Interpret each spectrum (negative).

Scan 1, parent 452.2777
strong (>30%): 202.0788 203.0869 255.2331 [C16H31O2-]
medium (5-30%): 78.9591 [O3P-] 140.0123 [C2H7NO4P-] 196.0384 [C5H11NO5P-] 201.0714 452.2758 [C21H43NO7P- (precursor)]
Assignment: LPE 16:0, C21H44NO7P, [M-H]-; lysophosphatidylethanolamine by its class-specific fragments. Retention 0.8 min. Energy setting: 40.

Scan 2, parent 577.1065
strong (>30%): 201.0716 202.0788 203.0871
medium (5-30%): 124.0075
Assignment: Level 4: C15H28N6O14P2 | [M-H]-. Retention 4.1 min. Energy setting: 40.

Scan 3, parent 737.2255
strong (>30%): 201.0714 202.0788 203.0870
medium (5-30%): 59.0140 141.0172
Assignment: Ion C39H33F3N6O4P-; neutral C39H34F3N6O4P, RDBE 25; structure open. Retention 4.6 min. Energy setting: 40.

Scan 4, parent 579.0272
strong (>30%): 201.0717 202.0788 203.0875
medium (5-30%): 78.9592 [O3P-] 158.9261 402.9997
weak (<5%): 111.0199 [C4H3N2O2-]
Assignment: Likely formula C15H22N2O18P2 ([M-H]-, ion C15H21N2O18P2-). Class: Pyrimidine nucleotides. Retention 6.7 min. Energy setting: 40.
Possible structures for C15H22N2O18P2 [M-H]- (probability): Uridine 5'-diphosphoglucuronic acid, O=C(O)C1OC(OP(=O)(O)OP(=O)(O)OCC2OC(n3ccc(=O)[nH]c3=O)C(O)C2O)C(O)C(O)C1O: 0.30 | O=CC(O)C(O)C(O)C(OP(=O)(OCC1OC(n2ccc(=O)[nH]c2=O)C(O)C1O)OP(=O)(O)O)C(=O)O: 0.07 | O=CC(O)C(O)C(O)C(O)C(=O)OP(=O)(OCC1OC(n2ccc(=O)[nH]c2=O)C(O)C1O)OP(=O)(O)O: 0.07 | O=CC(OP(=O)(OCC1OC(n2ccc(=O)[nH]c2=O)C(O)C1O)OP(=O)(O)O)C(O)C(O)C(O)C(=O)O: 0.06 | O=C(OP(=O)(OCC1OC(n2ccc(=O)[nH]c2=O)C(O)C1O)OP(=O)(O)O)C1OC(O)C(O)C(O)C1O: 0.05 | something else: 0.45

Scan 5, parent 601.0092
strong (>30%): 201.0714 202.0788 203.0871
medium (5-30%): 78.9595 [O3P-]
Assignment: Likely formula C15H22N2O18P2 ([M+Na-2H]-, ion C15H20N2NaO18P2-). This ion alone may not settle the call. Retention 6.7 min. Energy setting: 40.

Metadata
Mass spectrometer: Thermo Orbitrap Exploris 120
This injection: run type: pooled QC; method: QC scan range m/z 390-1050; material: Colon; chromatography: HILIC; Atlantis Premier BEH Z-HILIC Column (2.1 × 100 mm, 1.7 μm)
Title: Untargeted metabolomics of the colon tissues from TIGARf/f mice and TIGARf/fVil1-Cre mice
